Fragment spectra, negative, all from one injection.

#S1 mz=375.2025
[59.0138, 100%] C2H3O2-,[183.1390, 6%] C11H19O2-,[227.1286, 6%] C12H19O4-,[71.0139, 3%],[315.1818, 2%],[161.0454, 2%],[101.0246, 2%],[85.0295, 2%]
Assignment: Composition C18H31O8-; not identified further. Collision energy 27.5.

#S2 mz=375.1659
[243.1237, 100%] C12H19O5-,[73.0295, 46%] C3H5O2-,[375.1665, 25%] C17H27O9- (precursor),[139.1129, 21%] C9H15O-,[59.0138, 20%] C2H3O2-,[199.1343, 13%] C11H19O3-,[183.1029, 12%] C10H15O3-,[201.1131, 10%] C10H17O4-,[181.1235, 9%] C11H17O2-,[149.0456, 9%] C5H9O5-,[225.1130, 8%] C12H17O4-,[244.1274, 8%],[125.0971, 5%] C8H13O-,[57.0343, 5%] C3H5O-,[111.0085, 5%] C5H3O3-,[169.0876, 4%],[287.1144, 4%],[215.1287, 3%],[89.0244, 3%]
Assignment: Likely formula C17H28O9 ([M-H]-, ion C17H27O9-). Collision energy 27.5.
Structure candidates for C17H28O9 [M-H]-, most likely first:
CC(CC=CCC(C)C(O)CC(=O)O)C(=O)OC1OCC(O)C(O)C1O (in silico) (0.15)
other (0.85)

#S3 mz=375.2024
[59.0138, 100%] C2H3O2-,[183.1390, 6%] C11H19O2-,[227.1288, 6%] C12H19O4-,[71.0138, 3%],[315.1813, 3%],[161.0456, 2%]
Assignment: Composition C18H31O8-; not identified further. Collision energy 27.5.

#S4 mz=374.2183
[61.9883, 100%],[59.0138, 15%] C2H3O2-,[281.0436, 2%]
Assignment: Composition C18H32NO7-; not identified further. Collision energy 27.5.

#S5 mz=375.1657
[243.1236, 100%] C12H19O5-,[73.0294, 88%] C3H5O2-,[375.1663, 29%] C17H27O9- (precursor),[149.0455, 19%] C5H9O5-,[199.1340, 16%] C11H19O3-,[125.0972, 12%] C8H13O-,[139.1129, 9%] C9H15O-,[59.0138, 9%] C2H3O2-,[244.1269, 8%],[181.1234, 7%] C11H17O2-,[169.0867, 6%] C9H13O3-,[183.1028, 6%] C10H15O3-,[225.1130, 5%] C12H17O4-,[89.0244, 5%] C3H5O3-,[201.1133, 4%],[57.0344, 2%]
Assignment: Likely formula C17H28O9 ([M-H]-, ion C17H27O9-). Collision energy 27.5.
Structure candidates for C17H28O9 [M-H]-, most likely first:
CC(CC=CCC(C)C(O)CC(=O)O)C(=O)OC1OCC(O)C(O)C1O (in silico) (0.15)
other (0.85)

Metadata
Study organism: Biancaea decapetala
Instrument: Q Exactive
Data set: Reference metabolome of Biancaea decapetala, several tissues, redundant spectra removed
